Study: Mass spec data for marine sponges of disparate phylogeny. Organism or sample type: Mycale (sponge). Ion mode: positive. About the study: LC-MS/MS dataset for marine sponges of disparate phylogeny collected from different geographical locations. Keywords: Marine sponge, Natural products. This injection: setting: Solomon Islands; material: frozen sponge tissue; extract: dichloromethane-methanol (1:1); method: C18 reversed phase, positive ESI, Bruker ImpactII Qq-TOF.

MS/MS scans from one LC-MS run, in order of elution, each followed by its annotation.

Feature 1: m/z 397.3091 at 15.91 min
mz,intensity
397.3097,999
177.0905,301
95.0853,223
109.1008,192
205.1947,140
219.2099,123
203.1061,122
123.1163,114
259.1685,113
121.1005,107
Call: The ion is C27H41O2+. Confidence 1.00.
Annotated peaks: 95.0853 = C7H11+; 109.1008 = C8H13+; 177.0905 = C11H13O2+; 203.1061 = C13H15O2+; 219.2099 = C16H27+; 259.1685 = C17H23O2+; 397.3097 = precursor

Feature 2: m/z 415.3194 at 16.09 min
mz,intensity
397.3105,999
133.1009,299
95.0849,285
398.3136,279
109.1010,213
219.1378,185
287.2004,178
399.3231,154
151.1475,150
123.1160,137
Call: The ion is C27H43O3+. Confidence 1.00.
Annotated peaks: 95.0849 = C7H11+; 109.1010 = C8H13+; 133.1009 = C10H13+; 219.1378 = C14H19O2+; 287.2004 = C19H27O2+; 397.3105 = C27H41O2+
Chance of each structure for C27H42O3 [M+H]+: CCC1(C)CCCC2(C)C1CCC1(C)C2CC(O)C2(C)C3=C(CCC12)C(C)OC3=O (0.15); something else (0.85)

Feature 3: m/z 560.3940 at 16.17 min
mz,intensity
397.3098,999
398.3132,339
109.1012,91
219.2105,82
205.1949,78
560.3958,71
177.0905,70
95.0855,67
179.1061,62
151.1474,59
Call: C33H54NO6+; most likely C33H50O6 as [M+NH4]+. No structure assigned. Confidence 0.99.
Annotated peaks: 95.0855 = C7H11+; 109.1012 = C8H13+; 177.0905 = C11H13O2+; 179.1061 = C11H15O2+; 219.2105 = C16H27+; 397.3098 = C27H41O2+; 560.3958 = precursor

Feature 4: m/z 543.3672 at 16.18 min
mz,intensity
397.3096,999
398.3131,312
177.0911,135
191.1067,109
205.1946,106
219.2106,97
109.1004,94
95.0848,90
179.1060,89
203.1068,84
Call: C33H51O6+; most likely C33H50O6 as [M+H]+. No structure assigned. Confidence 0.94.
Annotated peaks: 95.0848 = C7H11+; 109.1004 = C8H13+; 177.0911 = C11H13O2+; 179.1060 = C11H15O2+; 191.1067 = C12H15O2+; 203.1068 = C13H15O2+; 219.2106 = C16H27+; 397.3096 = C27H41O2+

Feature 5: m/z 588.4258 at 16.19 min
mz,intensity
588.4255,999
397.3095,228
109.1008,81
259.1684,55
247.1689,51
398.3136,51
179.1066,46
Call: The ion is C35H58NO6+. Confidence 0.98.
Annotated peaks: 109.1008 = C8H13+; 179.1066 = C11H15O2+; 247.1689 = C16H23O2+; 259.1684 = C17H23O2+; 397.3095 = C27H41O2+; 588.4255 = precursor

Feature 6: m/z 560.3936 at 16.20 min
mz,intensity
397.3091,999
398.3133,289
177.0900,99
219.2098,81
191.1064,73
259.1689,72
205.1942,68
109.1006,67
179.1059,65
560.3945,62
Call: C33H54NO6+; most likely C33H50O6 as [M+NH4]+. No structure assigned. Confidence 0.99.
Annotated peaks: 109.1006 = C8H13+; 177.0900 = C11H13O2+; 179.1059 = C11H15O2+; 191.1064 = C12H15O2+; 219.2098 = C16H27+; 259.1689 = C17H23O2+; 397.3091 = C27H41O2+; 560.3945 = precursor

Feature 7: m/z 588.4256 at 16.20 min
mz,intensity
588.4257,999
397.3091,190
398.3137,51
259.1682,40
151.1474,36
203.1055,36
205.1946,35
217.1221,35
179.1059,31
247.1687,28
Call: The ion is C35H58NO6+. Confidence 0.98.
Annotated peaks: 179.1059 = C11H15O2+; 203.1055 = C13H15O2+; 217.1221 = C14H17O2+; 247.1687 = C16H23O2+; 259.1682 = C17H23O2+; 397.3091 = C27H41O2+; 588.4257 = precursor

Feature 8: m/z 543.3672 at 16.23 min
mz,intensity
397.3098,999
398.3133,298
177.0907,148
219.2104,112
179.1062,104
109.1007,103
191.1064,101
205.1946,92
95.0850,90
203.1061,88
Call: C33H51O6+; most likely C33H50O6 as [M+H]+. No structure assigned. Confidence 0.94.
Annotated peaks: 95.0850 = C7H11+; 109.1007 = C8H13+; 177.0907 = C11H13O2+; 179.1062 = C11H15O2+; 191.1064 = C12H15O2+; 203.1061 = C13H15O2+; 219.2104 = C16H27+; 397.3098 = C27H41O2+

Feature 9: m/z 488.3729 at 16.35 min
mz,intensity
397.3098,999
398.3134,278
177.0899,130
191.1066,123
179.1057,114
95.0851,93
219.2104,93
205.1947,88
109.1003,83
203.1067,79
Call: C30H50NO4+; most likely C30H46O4 as [M+NH4]+. No structure assigned. Confidence 0.95.
Annotated peaks: 95.0851 = C7H11+; 109.1003 = C8H13+; 177.0899 = C11H13O2+; 179.1057 = C11H15O2+; 191.1066 = C12H15O2+; 203.1067 = C13H15O2+; 219.2104 = C16H27+; 397.3098 = C27H41O2+
Chance of each structure for C30H46O4 [M+NH4]+: CCC(=O)OC1CC2C3(C)CCCC(C)(CC)C3CCC2(C)C2CCC3=C(C(=O)OC3C)C12C (in silico) (0.14); something else (0.86)

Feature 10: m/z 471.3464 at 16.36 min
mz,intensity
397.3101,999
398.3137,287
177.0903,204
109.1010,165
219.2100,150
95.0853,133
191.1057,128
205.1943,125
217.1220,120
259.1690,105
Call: C30H47O4+; most likely C30H46O4 as [M+H]+. No structure assigned. Class: Prenol lipids. Confidence 0.95.
Annotated peaks: 95.0853 = C7H11+; 109.1010 = C8H13+; 177.0903 = C11H13O2+; 191.1057 = C12H15O2+; 217.1220 = C14H17O2+; 219.2100 = C16H27+; 259.1690 = C17H23O2+; 397.3101 = C27H41O2+
Chance of each structure for C30H46O4 [M+H]+: CCC(=O)OC1CC2C3(C)CCCC(C)(CC)C3CCC2(C)C2CCC3=C(C(=O)OC3C)C12C (in silico) (0.12); something else (0.88)

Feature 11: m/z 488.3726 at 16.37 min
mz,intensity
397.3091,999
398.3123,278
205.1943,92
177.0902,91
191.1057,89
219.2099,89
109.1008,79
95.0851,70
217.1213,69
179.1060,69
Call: C30H50NO4+; most likely C30H46O4 as [M+NH4]+. No structure assigned. Confidence 0.95.
Annotated peaks: 95.0851 = C7H11+; 109.1008 = C8H13+; 177.0902 = C11H13O2+; 179.1060 = C11H15O2+; 191.1057 = C12H15O2+; 217.1213 = C14H17O2+; 219.2099 = C16H27+; 397.3091 = C27H41O2+
Chance of each structure for C30H46O4 [M+NH4]+: CCC(=O)OC1CC2C3(C)CCCC(C)(CC)C3CCC2(C)C2CCC3=C(C(=O)OC3C)C12C (in silico) (0.14); something else (0.86)

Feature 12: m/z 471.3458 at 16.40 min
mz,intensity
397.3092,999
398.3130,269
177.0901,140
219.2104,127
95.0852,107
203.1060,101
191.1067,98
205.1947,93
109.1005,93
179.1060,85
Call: C30H47O4+; most likely C30H46O4 as [M+H]+. No structure assigned. Confidence 0.95.
Annotated peaks: 95.0852 = C7H11+; 109.1005 = C8H13+; 177.0901 = C11H13O2+; 179.1060 = C11H15O2+; 191.1067 = C12H15O2+; 203.1060 = C13H15O2+; 219.2104 = C16H27+; 397.3092 = C27H41O2+
Chance of each structure for C30H46O4 [M+H]+: CCC(=O)OC1CC2C3(C)CCCC(C)(CC)C3CCC2(C)C2CCC3=C(C(=O)OC3C)C12C (in silico) (0.12); something else (0.88)

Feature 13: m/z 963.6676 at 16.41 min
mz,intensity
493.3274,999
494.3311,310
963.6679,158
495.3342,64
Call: The ion is C60H92NaO8+. Confidence 0.98.

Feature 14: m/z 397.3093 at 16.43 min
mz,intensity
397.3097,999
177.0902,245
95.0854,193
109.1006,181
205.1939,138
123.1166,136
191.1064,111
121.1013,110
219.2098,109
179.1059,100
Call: The ion is C27H41O2+. Confidence 1.00.
Annotated peaks: 95.0854 = C7H11+; 109.1006 = C8H13+; 177.0902 = C11H13O2+; 179.1059 = C11H15O2+; 191.1064 = C12H15O2+; 219.2098 = C16H27+; 397.3097 = precursor

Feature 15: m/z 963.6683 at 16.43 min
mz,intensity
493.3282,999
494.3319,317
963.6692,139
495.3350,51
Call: The ion is C60H92NaO8+. Class: Prenol lipids. Confidence 0.98.

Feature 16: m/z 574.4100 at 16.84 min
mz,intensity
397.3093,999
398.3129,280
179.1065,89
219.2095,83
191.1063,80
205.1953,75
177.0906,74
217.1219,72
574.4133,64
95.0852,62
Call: C34H56NO6+; most likely C34H52O6 as [M+NH4]+. No structure assigned. Confidence 0.99.
Annotated peaks: 95.0852 = C7H11+; 177.0906 = C11H13O2+; 179.1065 = C11H15O2+; 191.1063 = C12H15O2+; 217.1219 = C14H17O2+; 219.2095 = C16H27+; 397.3093 = C27H41O2+; 574.4133 = precursor

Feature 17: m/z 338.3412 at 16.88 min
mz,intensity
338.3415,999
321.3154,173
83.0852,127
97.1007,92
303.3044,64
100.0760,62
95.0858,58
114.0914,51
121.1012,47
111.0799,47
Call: Lipid FA 22:1 amide (C22H43NO, [M+H]+); chains and positions are not fixed. Confidence 0.94.
Annotated peaks: 83.0852 = C6H11+; 95.0858 = C7H11+; 97.1007 = C7H13+; 100.0760 = C5H10NO+; 111.0799 = C7H11O+; 114.0914 = C6H12NO+; 303.3044 = C22H39+; 321.3154 = C22H41O+; 338.3415 = precursor

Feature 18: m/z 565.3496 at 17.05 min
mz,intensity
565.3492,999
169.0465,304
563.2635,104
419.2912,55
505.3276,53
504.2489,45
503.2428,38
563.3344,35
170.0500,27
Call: C33H50NaO6+; most likely C33H50O6 as [M+Na]+. No structure assigned. Confidence 0.99.
Annotated peaks: 169.0465 = C6H10NaO4+; 419.2912 = C27H40NaO2+; 505.3276 = C31H46NaO4+; 565.3492 = precursor
Chance of each structure for C33H50O6 [M+Na]+: CCC1(C)CCCC2(C)C1CCC1(C)C2CC(OC(=O)CC(C)OC(C)=O)C2(C)C(C=O)C(C(C)=O)=CCC12 (0.11); something else (0.89)

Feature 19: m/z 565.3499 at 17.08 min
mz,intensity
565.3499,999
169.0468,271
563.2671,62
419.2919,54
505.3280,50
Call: C33H50NaO6+; most likely C33H50O6 as [M+Na]+. No structure assigned. Confidence 0.97.
Annotated peaks: 169.0468 = C6H10NaO4+; 419.2919 = C27H40NaO2+; 505.3280 = C31H46NaO4+; 565.3499 = precursor
Chance of each structure for C33H50O6 [M+Na]+: CCC1(C)CCCC2(C)C1CCC1(C)C2CC(OC(=O)CC(C)OC(C)=O)C2(C)C(C=O)C(C(C)=O)=CCC12 (0.11); something else (0.89)

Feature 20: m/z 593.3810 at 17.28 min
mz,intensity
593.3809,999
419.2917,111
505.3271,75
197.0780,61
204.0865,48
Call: C35H54NaO6+; most likely C35H54O6 as [M+Na]+. No structure assigned. Confidence 0.99.
Annotated peaks: 197.0780 = C8H14NaO4+; 593.3809 = precursor
Chance of each structure for C35H54O6 [M+Na]+: CCCC(=O)OC(C)CC(=O)OC1CC2C3(C)CCCC(C)(CC)C3CCC2(C)C2CC=C(C(C)=O)C(C=O)C12C (in silico) (0.12); CCCC(=O)OC(C)CC(=O)OC1CC2C3(C)CCCC(C)(CC)C3CCC2(C)C2CCC3=C(C(=O)OC3C)C12C (in silico) (0.05); CCCC(=O)OC(C)CC(=O)OC1CC2C3(C)CCCC(C)(CC)C3CCC2(C)C2CC=C(C(C)=O)C3C(O)CC132 (in silico) (0.03); something else (0.80)

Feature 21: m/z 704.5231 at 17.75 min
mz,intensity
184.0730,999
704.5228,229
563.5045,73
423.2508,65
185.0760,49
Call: The ion is C38H75NO8P+. Class: Glycerophospholipids. Confidence 1.00.
Annotated peaks: 184.0730 = C5H15NO4P+; 423.2508 = C20H40O7P+; 563.5045 = C36H67O4+; 704.5228 = precursor

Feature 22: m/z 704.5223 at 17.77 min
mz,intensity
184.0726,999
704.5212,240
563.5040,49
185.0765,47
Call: Lipid: PC 30:1 (C38H74NO8P, [M+H]+).
Annotated peaks: 184.0726 = C5H15NO4P+; 563.5040 = C36H67O4+; 704.5212 = precursor

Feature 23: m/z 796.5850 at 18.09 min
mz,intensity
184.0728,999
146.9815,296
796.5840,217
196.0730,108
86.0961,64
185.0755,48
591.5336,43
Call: C45H83NO8P+; most likely C45H82NO8P as [M+H]+. No structure assigned. Class: Glycerophospholipids. Confidence 0.94.
Annotated peaks: 86.0961 = C5H12N+; 184.0728 = C5H15NO4P+; 196.0730 = C6H15NO4P+; 591.5336 = C38H71O4+; 796.5840 = precursor

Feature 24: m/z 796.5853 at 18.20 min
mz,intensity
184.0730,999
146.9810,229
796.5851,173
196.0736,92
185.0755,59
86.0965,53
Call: C45H83NO8P+; most likely C45H82NO8P as [M+H]+. No structure assigned. Class: Glycerophospholipids. Confidence 0.97.
Annotated peaks: 86.0965 = C5H12N+; 184.0730 = C5H15NO4P+; 796.5851 = precursor

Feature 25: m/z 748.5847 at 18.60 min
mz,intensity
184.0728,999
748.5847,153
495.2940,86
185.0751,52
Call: Fragments are those of a phosphatidylcholine. Mass fits PC 33:0, C41H82NO8P, as [M+H]+.
Annotated peaks: 184.0728 = C5H15NO4P+; 748.5847 = precursor

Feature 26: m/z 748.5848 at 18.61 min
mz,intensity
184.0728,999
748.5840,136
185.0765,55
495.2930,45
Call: Level 3: PC 33:0 | C41H82NO8P | [M+H]+.
Annotated peaks: 184.0728 = C5H15NO4P+; 748.5840 = precursor

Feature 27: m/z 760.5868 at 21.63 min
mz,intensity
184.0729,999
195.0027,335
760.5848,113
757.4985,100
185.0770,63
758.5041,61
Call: Lipid: PC 34:1 (C42H82NO8P, [M+H]+).
Annotated peaks: 184.0729 = C5H15NO4P+; 760.5848 = precursor

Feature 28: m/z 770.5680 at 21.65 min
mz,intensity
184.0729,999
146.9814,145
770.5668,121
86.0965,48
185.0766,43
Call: C43H81NO8P+; most likely C43H80NO8P as [M+H]+. No structure assigned. Confidence 0.96.
Annotated peaks: 86.0965 = C5H12N+; 184.0729 = C5H15NO4P+; 770.5668 = precursor

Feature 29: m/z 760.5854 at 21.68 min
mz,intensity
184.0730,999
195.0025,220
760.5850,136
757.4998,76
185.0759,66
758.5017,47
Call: Lipid: PC 34:1 (C42H82NO8P, [M+H]+).
Annotated peaks: 184.0730 = C5H15NO4P+; 760.5850 = precursor

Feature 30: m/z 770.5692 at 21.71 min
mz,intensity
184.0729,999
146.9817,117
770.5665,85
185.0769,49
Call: C43H81NO8P+; most likely C43H80NO8P as [M+H]+. No structure assigned. Confidence 0.97.
Annotated peaks: 184.0729 = C5H15NO4P+; 770.5665 = precursor

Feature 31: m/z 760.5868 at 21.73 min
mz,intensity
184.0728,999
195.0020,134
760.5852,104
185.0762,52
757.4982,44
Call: Lipid: PC 34:1 (C42H82NO8P, [M+H]+).
Annotated peaks: 184.0728 = C5H15NO4P+; 760.5852 = precursor

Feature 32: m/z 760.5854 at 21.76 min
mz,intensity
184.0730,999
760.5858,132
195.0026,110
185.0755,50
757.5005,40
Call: [M+H]+ of PC 34:1, C42H82NO8P (rule-based lipid annotation).
Annotated peaks: 184.0730 = C5H15NO4P+; 760.5858 = precursor

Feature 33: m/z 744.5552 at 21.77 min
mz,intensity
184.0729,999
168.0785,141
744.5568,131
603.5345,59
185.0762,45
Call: The ion is C41H79NO8P+. Confidence 0.98.
Annotated peaks: 168.0785 = C5H15NO3P+; 184.0729 = C5H15NO4P+; 603.5345 = C39H71O4+; 744.5568 = precursor

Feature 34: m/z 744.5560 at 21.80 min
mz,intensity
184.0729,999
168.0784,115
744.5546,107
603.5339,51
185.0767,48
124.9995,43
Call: The ion is C41H79NO8P+. Confidence 0.96.
Annotated peaks: 124.9995 = C2H6O4P+; 168.0784 = C5H15NO3P+; 184.0729 = C5H15NO4P+; 603.5339 = C39H71O4+; 744.5546 = precursor
